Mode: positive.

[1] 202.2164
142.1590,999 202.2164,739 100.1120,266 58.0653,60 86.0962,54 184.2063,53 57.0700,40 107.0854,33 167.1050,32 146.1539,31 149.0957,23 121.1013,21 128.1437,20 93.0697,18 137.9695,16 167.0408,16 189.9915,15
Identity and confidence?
Ion C12H28NO+, likely [M+H]+ of C12H27NO; structure open. Estimated probability 0.95. Observed at 287 s.
Peaks: 58.0653 C3H8N+ (loss of C9H20O) | 86.0962 C5H12N+ (loss of C7H16O) | 100.1120 C6H14N+ (loss of C6H14O) | 142.1590 C9H20N+ (loss of C3H8O) | 184.2063 C12H26N+ (loss of H2O) | 202.2164 precursor
Structure candidates for C12H27NO [M+H]+, most likely first: 4-(dibutylamino)butan-2-ol, CCCCN(CCCC)CCC(C)O (in silico): 16% | not listed: 84%

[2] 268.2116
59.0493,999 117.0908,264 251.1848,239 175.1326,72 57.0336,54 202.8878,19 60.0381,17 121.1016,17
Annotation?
Ion C12H30NO5+, likely [M+NH4]+ of C12H26O5; structure open. Class: Organooxygen compounds. Estimated probability 0.99. Observed at 267 s.
Peaks: 57.0336 C3H5O+ | 59.0493 C3H7O+ | 117.0908 C6H13O2+ (loss of C6H17NO3) | 175.1326 C9H19O3+ (loss of C3H11NO2) | 251.1848 C12H27O5+ (loss of NH3)
Structure candidates for C12H26O5 [M+NH4]+, most likely first: 3-[3-[3-(3-hydroxypropoxy)propoxy]propoxy]propan-1-ol, OCCCOCCCOCCCOCCCO: 48% | Tetrapropylene glycol, CC(O)COC(C)COC(C)COC(C)CO: 23% | not listed: 29%

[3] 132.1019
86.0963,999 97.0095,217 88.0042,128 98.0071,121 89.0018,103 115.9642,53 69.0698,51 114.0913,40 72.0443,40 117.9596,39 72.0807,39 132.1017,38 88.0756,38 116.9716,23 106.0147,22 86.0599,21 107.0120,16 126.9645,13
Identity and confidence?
Ion C6H14NO2+, likely [M+H]+ of C6H13NO2; structure open. Class: Carboxylic acids and derivatives. Estimated probability 0.99. Observed at 276 s.
Peaks: 69.0698 C5H9+ (loss of CH5NO2) | 86.0963 C5H12N+ (loss of CH2O2) | 114.0913 C6H12NO+ (loss of H2O) | 132.1017 precursor
Structure candidates for C6H13NO2 [M+H]+, most likely first: Leucine, CC(C)CC(N)C(=O)O: 13% | Isoleucine, CCC(C)C(N)C(=O)O: 6% | Norleucine, CCCCC(N)C(=O)O: 4% | not listed: 77%

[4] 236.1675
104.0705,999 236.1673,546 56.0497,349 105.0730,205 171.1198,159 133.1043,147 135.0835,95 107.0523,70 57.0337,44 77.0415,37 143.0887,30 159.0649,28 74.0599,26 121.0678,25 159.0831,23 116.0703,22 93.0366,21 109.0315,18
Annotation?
Formula only (level 4): C11H25NO2S, [M+H]+. Observed at 275 s.
Peaks: 56.0497 C3H6N+ (loss of C8H20O2S) | 57.0337 C3H5O+ (loss of C8H21NOS) | 104.0705 C4H10NO2+ (loss of C7H16S) | 107.0523 C4H11OS+ (loss of C7H15NO) | 133.1043 C7H17S+ (loss of C4H9NO2) | 135.0835 C6H15OS+ (loss of C5H11NO) | 171.1198 C10H19S+ (loss of CH7NO2) | 236.1673 precursor

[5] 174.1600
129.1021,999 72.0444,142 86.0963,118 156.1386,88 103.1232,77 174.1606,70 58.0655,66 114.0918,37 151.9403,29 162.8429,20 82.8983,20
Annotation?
Ion formula C8H20N3O+; adduct and structure open. Estimated probability 1.00. Observed at 269 s.
Peaks: 58.0655 C3H8N+ (loss of C5H12N2O) | 72.0444 C3H6NO+ (loss of C5H14N2) | 86.0963 C5H12N+ (loss of C3H8N2O) | 103.1232 C5H15N2+ (loss of C3H5NO) | 129.1021 C6H13N2O+ (loss of C2H7N) | 174.1606 precursor
Structure candidates for C8H19N3O [M+H]+, most likely first: 1-[3-(dimethylamino)propyl]-3-ethylurea, CCNC(=O)NCCCN(C)C: 20% | not listed: 80%

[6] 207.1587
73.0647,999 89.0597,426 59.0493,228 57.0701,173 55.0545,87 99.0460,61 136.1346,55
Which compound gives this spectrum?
Ion C10H23O4+, likely [M+H]+ of C10H22O4; structure open. Class: Organooxygen compounds. Estimated probability 0.98. Observed at 286 s.
Peaks: 55.0545 C4H7+ (loss of C6H16O4) | 57.0701 C4H9+ (loss of C6H14O4) | 59.0493 C3H7O+ (loss of C7H16O3) | 73.0647 C4H9O+ (loss of C6H14O3) | 89.0597 C4H9O2+ (loss of C6H14O2)
Structure candidates for C10H22O4 [M+H]+, most likely first: COCC(C)OCC(C)OCC(C)O: 23% | 3-[3-(3-methoxypropoxy)propoxy]propan-1-ol, COCCCOCCCOCCCO: 5% | 1-[1-(2-methoxypropoxy)propan-2-yloxy]propan-2-ol, COC(C)COCC(C)OCC(C)O: 3% | not listed: 69%

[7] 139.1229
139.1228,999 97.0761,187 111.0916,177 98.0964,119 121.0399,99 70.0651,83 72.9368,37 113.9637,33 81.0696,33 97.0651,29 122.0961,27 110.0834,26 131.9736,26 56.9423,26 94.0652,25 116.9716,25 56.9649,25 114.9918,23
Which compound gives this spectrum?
Ion formula C8H15N2+; adduct and structure open. Estimated probability 0.93. Observed at 274 s.
Peaks: 70.0651 C4H8N+ (loss of C4H7N) | 81.0696 C6H9+ (loss of C2H6N2) | 94.0652 C6H8N+ (loss of C2H7N) | 97.0761 C5H9N2+ (loss of C3H6) | 98.0964 C6H12N+ (loss of C2H3N) | 111.0916 C6H11N2+ (loss of C2H4) | 122.0961 C8H12N+ (loss of NH3) | 139.1228 precursor

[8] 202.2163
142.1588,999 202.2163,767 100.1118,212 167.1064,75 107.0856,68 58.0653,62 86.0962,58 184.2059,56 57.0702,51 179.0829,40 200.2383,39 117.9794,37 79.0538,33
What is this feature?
Ion C12H28NO+, likely [M+H]+ of C12H27NO; structure open. Estimated probability 0.94. Observed at 294 s.
Peaks: 57.0702 C4H9+ (loss of C8H19NO) | 58.0653 C3H8N+ (loss of C9H20O) | 86.0962 C5H12N+ (loss of C7H16O) | 100.1118 C6H14N+ (loss of C6H14O) | 142.1588 C9H20N+ (loss of C3H8O) | 184.2059 C12H26N+ (loss of H2O) | 202.2163 precursor
Structure candidates for C12H27NO [M+H]+, most likely first: 4-(dibutylamino)butan-2-ol, CCCCN(CCCC)CCC(C)O (in silico): 16% | not listed: 84%

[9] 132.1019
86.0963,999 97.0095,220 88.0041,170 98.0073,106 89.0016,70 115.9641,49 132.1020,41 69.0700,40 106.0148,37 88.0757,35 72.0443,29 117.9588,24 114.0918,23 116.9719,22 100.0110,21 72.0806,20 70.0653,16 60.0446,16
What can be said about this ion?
Ion C6H14NO2+, likely [M+H]+ of C6H13NO2; structure open. Class: Carboxylic acids and derivatives. Estimated probability 0.99. Observed at 284 s.
Peaks: 69.0700 C5H9+ (loss of CH5NO2) | 86.0963 C5H12N+ (loss of CH2O2) | 132.1020 precursor
Structure candidates for C6H13NO2 [M+H]+, most likely first: Leucine, CC(C)CC(N)C(=O)O: 13% | Isoleucine, CCC(C)C(N)C(=O)O: 6% | Norleucine, CCCCC(N)C(=O)O: 4% | not listed: 77%

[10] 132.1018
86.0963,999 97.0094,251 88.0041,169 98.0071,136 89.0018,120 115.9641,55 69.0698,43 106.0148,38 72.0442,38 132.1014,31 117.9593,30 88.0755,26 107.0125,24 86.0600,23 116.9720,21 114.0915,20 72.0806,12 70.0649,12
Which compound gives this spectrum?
Ion C6H14NO2+, likely [M+H]+ of C6H13NO2; structure open. Class: Carboxylic acids and derivatives. Estimated probability 0.99. Observed at 280 s.
Peaks: 69.0698 C5H9+ (loss of CH5NO2) | 86.0963 C5H12N+ (loss of CH2O2) | 132.1014 precursor
Structure candidates for C6H13NO2 [M+H]+, most likely first: Leucine, CC(C)CC(N)C(=O)O: 13% | Isoleucine, CCC(C)C(N)C(=O)O: 6% | Norleucine, CCCCC(N)C(=O)O: 4% | not listed: 77%

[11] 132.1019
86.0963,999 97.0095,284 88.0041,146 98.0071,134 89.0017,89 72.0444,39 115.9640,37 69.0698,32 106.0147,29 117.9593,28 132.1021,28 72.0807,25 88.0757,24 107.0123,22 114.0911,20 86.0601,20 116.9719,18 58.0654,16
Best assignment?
Ion C6H14NO2+, likely [M+H]+ of C6H13NO2; structure open. Class: Carboxylic acids and derivatives. Estimated probability 0.99. Observed at 287 s.
Peaks: 86.0963 C5H12N+ (loss of CH2O2) | 132.1021 precursor
Structure candidates for C6H13NO2 [M+H]+, most likely first: Leucine, CC(C)CC(N)C(=O)O: 13% | Isoleucine, CCC(C)C(N)C(=O)O: 6% | Norleucine, CCCCC(N)C(=O)O: 4% | not listed: 77%

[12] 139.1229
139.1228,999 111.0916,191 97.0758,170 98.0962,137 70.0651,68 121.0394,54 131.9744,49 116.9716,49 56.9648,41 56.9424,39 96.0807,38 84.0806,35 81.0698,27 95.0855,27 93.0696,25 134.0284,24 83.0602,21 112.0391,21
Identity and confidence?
Ion formula C8H15N2+; adduct and structure open. Estimated probability 1.00. Observed at 270 s.
Peaks: 70.0651 C4H8N+ (loss of C4H7N) | 81.0698 C6H9+ (loss of C2H6N2) | 83.0602 C4H7N2+ (loss of C4H8) | 84.0806 C5H10N+ (loss of C3H5N) | 93.0696 C7H9+ (loss of CH6N2) | 95.0855 C7H11+ (loss of CH4N2) | 96.0807 C6H10N+ (loss of C2H5N) | 97.0758 C5H9N2+ (loss of C3H6) | 98.0962 C6H12N+ (loss of C2H3N) | 111.0916 C6H11N2+ (loss of C2H4) | 139.1228 precursor

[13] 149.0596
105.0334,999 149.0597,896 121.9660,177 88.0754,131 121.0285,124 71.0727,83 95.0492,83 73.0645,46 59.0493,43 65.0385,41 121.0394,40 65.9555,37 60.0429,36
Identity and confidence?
Ion formula C9H9O2+; adduct and structure open. May be an in-source fragment. Estimated probability 0.98. Observed at 286 s.
Peaks: 65.0385 C5H5+ (loss of C4H4O2) | 95.0492 C6H7O+ (loss of C3H2O) | 105.0334 C7H5O+ (loss of C2H4O) | 121.0285 C7H5O2+ (loss of C2H4) | 149.0597 precursor

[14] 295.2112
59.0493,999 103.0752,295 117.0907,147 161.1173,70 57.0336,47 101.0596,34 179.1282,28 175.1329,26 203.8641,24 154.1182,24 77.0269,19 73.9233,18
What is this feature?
Ion formula C14H31O6+; adduct and structure open. Class: Organooxygen compounds. Estimated probability 1.00. Observed at 276 s.
Peaks: 57.0336 C3H5O+ | 59.0493 C3H7O+ | 103.0752 C5H11O2+ (loss of C9H20O4) | 117.0907 C6H13O2+ (loss of C8H18O4) | 161.1173 C8H17O3+ (loss of C6H14O3)

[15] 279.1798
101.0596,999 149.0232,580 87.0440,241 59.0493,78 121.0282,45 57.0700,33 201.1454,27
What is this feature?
Ion formula C13H27O6+; adduct and structure open. This ion alone may not settle the call. Estimated probability 0.92. Observed at 293 s.
Peaks: 59.0493 C3H7O+ | 87.0440 C4H7O2+ (loss of C9H20O4) | 101.0596 C5H9O2+ (loss of C8H18O4) | 121.0282 C7H5O2+ (loss of C6H22O4)

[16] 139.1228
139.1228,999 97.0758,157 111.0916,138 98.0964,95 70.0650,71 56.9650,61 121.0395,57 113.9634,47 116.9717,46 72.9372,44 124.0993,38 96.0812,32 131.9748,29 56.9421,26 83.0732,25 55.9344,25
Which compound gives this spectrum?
Ion formula C8H15N2+; adduct and structure open. Estimated probability 0.99. Observed at 289 s.
Peaks: 70.0650 C4H8N+ (loss of C4H7N) | 96.0812 C6H10N+ (loss of C2H5N) | 97.0758 C5H9N2+ (loss of C3H6) | 98.0964 C6H12N+ (loss of C2H3N) | 111.0916 C6H11N2+ (loss of C2H4) | 139.1228 precursor

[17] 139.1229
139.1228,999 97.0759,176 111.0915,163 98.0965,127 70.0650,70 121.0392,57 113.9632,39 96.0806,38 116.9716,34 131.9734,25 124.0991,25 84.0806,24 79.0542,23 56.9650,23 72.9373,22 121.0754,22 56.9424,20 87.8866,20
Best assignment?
Ion formula C8H15N2+; adduct and structure open. Estimated probability 1.00. Observed at 277 s.
Peaks: 70.0650 C4H8N+ (loss of C4H7N) | 79.0542 C6H7+ (loss of C2H8N2) | 84.0806 C5H10N+ (loss of C3H5N) | 96.0806 C6H10N+ (loss of C2H5N) | 97.0759 C5H9N2+ (loss of C3H6) | 98.0965 C6H12N+ (loss of C2H3N) | 111.0915 C6H11N2+ (loss of C2H4) | 139.1228 precursor

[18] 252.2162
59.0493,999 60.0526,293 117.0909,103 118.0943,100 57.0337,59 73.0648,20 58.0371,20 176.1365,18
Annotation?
Ion C12H30NO4+, likely [M+NH4]+ of C12H26O4; structure open. Class: Organooxygen compounds. Estimated probability 0.91. Observed at 269 s.
Peaks: 57.0337 C3H5O+ (loss of C9H25NO3) | 59.0493 C3H7O+ (loss of C9H23NO3) | 117.0909 C6H13O2+ (loss of C6H17NO2)

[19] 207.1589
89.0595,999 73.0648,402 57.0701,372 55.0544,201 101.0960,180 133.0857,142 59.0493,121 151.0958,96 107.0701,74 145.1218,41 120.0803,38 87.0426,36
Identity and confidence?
Ion formula C10H23O4+; adduct and structure open. Class: Organooxygen compounds. Estimated probability 1.00. Observed at 293 s.
Peaks: 55.0544 C4H7+ (loss of C6H16O4) | 57.0701 C4H9+ (loss of C6H14O4) | 59.0493 C3H7O+ (loss of C7H16O3) | 73.0648 C4H9O+ (loss of C6H14O3) | 89.0595 C4H9O2+ (loss of C6H14O2) | 101.0960 C6H13O+ (loss of C4H10O3) | 107.0701 C4H11O3+ (loss of C6H12O) | 133.0857 C6H13O3+ (loss of C4H10O) | 145.1218 C8H17O2+ (loss of C2H6O2) | 151.0958 C6H15O4+ (loss of C4H8)

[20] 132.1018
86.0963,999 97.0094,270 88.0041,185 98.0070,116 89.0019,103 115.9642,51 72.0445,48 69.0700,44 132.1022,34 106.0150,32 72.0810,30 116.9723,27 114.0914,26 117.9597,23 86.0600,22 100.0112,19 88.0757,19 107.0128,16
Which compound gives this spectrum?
Ion C6H14NO2+, likely [M+H]+ of C6H13NO2; structure open. Class: Carboxylic acids and derivatives. Estimated probability 0.99. Observed at 272 s.
Peaks: 69.0700 C5H9+ (loss of CH5NO2) | 72.0445 C3H6NO+ (loss of C3H8O) | 86.0963 C5H12N+ (loss of CH2O2) | 132.1022 precursor
Structure candidates for C6H13NO2 [M+H]+, most likely first: Leucine, CC(C)CC(N)C(=O)O: 13% | Isoleucine, CCC(C)C(N)C(=O)O: 6% | Norleucine, CCCCC(N)C(=O)O: 4% | not listed: 77%

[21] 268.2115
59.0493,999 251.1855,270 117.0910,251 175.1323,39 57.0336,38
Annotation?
Ion C12H30NO5+, likely [M+NH4]+ of C12H26O5; structure open. Class: Organooxygen compounds. Estimated probability 0.99. Observed at 274 s.
Peaks: 59.0493 C3H7O+ | 117.0910 C6H13O2+ (loss of C6H17NO3) | 251.1855 C12H27O5+ (loss of NH3)
Structure candidates for C12H26O5 [M+NH4]+, most likely first: 3-[3-[3-(3-hydroxypropoxy)propoxy]propoxy]propan-1-ol, OCCCOCCCOCCCOCCCO: 48% | Tetrapropylene glycol, CC(O)COC(C)COC(C)COC(C)CO: 23% | not listed: 29%

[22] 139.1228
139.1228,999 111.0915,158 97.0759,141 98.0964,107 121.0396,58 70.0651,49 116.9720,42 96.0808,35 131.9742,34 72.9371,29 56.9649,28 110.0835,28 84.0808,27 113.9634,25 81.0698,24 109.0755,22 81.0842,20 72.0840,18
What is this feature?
Ion formula C8H15N2+; adduct and structure open. Estimated probability 0.99. Observed at 285 s.
Peaks: 70.0651 C4H8N+ (loss of C4H7N) | 81.0698 C6H9+ (loss of C2H6N2) | 84.0808 C5H10N+ (loss of C3H5N) | 96.0808 C6H10N+ (loss of C2H5N) | 97.0759 C5H9N2+ (loss of C3H6) | 98.0964 C6H12N+ (loss of C2H3N) | 109.0755 C6H9N2+ (loss of C2H6) | 111.0915 C6H11N2+ (loss of C2H4) | 139.1228 precursor

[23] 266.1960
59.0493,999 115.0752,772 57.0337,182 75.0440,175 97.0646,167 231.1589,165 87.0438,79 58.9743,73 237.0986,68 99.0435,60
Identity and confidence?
Ion C12H28NO5+, likely [M+NH4]+ of C12H24O5; structure open. Class: Organooxygen compounds. Estimated probability 0.97. Observed at 271 s.
Peaks: 57.0337 C3H5O+ | 59.0493 C3H7O+ | 75.0440 C3H7O2+ (loss of C9H21NO3) | 87.0438 C4H7O2+ (loss of C8H21NO3) | 97.0646 C6H9O+ (loss of C6H19NO4) | 99.0435 C5H7O2+ (loss of C7H21NO3) | 115.0752 C6H11O2+ (loss of C6H17NO3) | 231.1589 C12H23O4+ (loss of H2O + NH3)

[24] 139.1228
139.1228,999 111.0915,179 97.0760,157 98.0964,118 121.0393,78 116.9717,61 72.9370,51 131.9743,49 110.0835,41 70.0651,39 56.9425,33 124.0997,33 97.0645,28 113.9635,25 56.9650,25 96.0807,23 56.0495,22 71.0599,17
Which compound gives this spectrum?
Ion formula C8H15N2+; adduct and structure open. Estimated probability 0.99. Observed at 293 s.
Peaks: 56.0495 C3H6N+ (loss of C5H9N) | 70.0651 C4H8N+ (loss of C4H7N) | 71.0599 C3H7N2+ (loss of C5H8) | 96.0807 C6H10N+ (loss of C2H5N) | 97.0760 C5H9N2+ (loss of C3H6) | 98.0964 C6H12N+ (loss of C2H3N) | 111.0915 C6H11N2+ (loss of C2H4) | 139.1228 precursor

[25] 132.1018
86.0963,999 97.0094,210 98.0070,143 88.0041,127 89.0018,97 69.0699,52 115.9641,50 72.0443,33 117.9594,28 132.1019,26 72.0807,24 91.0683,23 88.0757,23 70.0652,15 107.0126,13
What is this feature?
Ion C6H14NO2+, likely [M+H]+ of C6H13NO2; structure open. Class: Carboxylic acids and derivatives. Estimated probability 1.00. Observed at 291 s.
Peaks: 69.0699 C5H9+ (loss of CH5NO2) | 86.0963 C5H12N+ (loss of CH2O2) | 132.1019 precursor
Structure candidates for C6H13NO2 [M+H]+, most likely first: Leucine, CC(C)CC(N)C(=O)O: 13% | Isoleucine, CCC(C)C(N)C(=O)O: 6% | Norleucine, CCCCC(N)C(=O)O: 4% | not listed: 77%

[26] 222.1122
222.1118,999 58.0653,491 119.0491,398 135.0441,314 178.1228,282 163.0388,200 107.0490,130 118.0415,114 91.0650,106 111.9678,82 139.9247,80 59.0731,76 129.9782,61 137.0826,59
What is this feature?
Ion formula C12H16NO3+; adduct and structure open. Estimated probability 1.00. Observed at 298 s.
Peaks: 58.0653 C3H8N+ (loss of C9H8O3) | 107.0490 C7H7O+ (loss of C5H9NO2) | 118.0415 C8H6O+• | 119.0491 C8H7O+ (loss of C4H9NO2) | 135.0441 C8H7O2+ (loss of C4H9NO) | 137.0826 C8H11NO+• | 163.0388 C9H7O3+ (loss of C3H9N) | 178.1228 C11H16NO+ (loss of CO2) | 222.1118 precursor

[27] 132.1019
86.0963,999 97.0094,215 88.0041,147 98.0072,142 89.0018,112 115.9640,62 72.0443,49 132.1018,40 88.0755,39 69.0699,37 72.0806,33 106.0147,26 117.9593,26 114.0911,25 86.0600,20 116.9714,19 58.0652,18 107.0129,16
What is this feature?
Ion C6H14NO2+, likely [M+H]+ of C6H13NO2; structure open. Class: Carboxylic acids and derivatives. Estimated probability 0.99. Observed at 268 s.
Peaks: 72.0443 C3H6NO+ (loss of C3H8O) | 86.0963 C5H12N+ (loss of CH2O2) | 132.1018 precursor
Structure candidates for C6H13NO2 [M+H]+, most likely first: Leucine, CC(C)CC(N)C(=O)O: 13% | Isoleucine, CCC(C)C(N)C(=O)O: 6% | Norleucine, CCCCC(N)C(=O)O: 4% | not listed: 77%

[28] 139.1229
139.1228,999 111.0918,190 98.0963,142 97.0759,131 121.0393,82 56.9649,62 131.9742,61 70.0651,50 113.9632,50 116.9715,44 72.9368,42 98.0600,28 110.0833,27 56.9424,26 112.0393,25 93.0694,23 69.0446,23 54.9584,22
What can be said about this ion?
Ion formula C8H15N2+; adduct and structure open. Estimated probability 0.99. Observed at 297 s.
Peaks: 69.0446 C3H5N2+ (loss of C5H10) | 70.0651 C4H8N+ (loss of C4H7N) | 93.0694 C7H9+ (loss of CH6N2) | 97.0759 C5H9N2+ (loss of C3H6) | 98.0963 C6H12N+ (loss of C2H3N) | 111.0918 C6H11N2+ (loss of C2H4) | 139.1228 precursor

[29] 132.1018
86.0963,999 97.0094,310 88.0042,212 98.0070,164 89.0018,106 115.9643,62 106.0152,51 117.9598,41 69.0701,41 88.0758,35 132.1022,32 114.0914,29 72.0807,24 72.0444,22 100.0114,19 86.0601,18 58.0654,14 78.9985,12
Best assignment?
Ion C6H14NO2+, likely [M+H]+ of C6H13NO2; structure open. Class: Carboxylic acids and derivatives. Estimated probability 0.99. Observed at 295 s.
Peaks: 69.0701 C5H9+ (loss of CH5NO2) | 86.0963 C5H12N+ (loss of CH2O2) | 132.1022 precursor
Structure candidates for C6H13NO2 [M+H]+, most likely first: Leucine, CC(C)CC(N)C(=O)O: 13% | Isoleucine, CCC(C)C(N)C(=O)O: 6% | Norleucine, CCCCC(N)C(=O)O: 4% | not listed: 77%

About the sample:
MS platform: Q Exactive
Run type: blank
Project: BAAT knockout mouse metabolome
Accession: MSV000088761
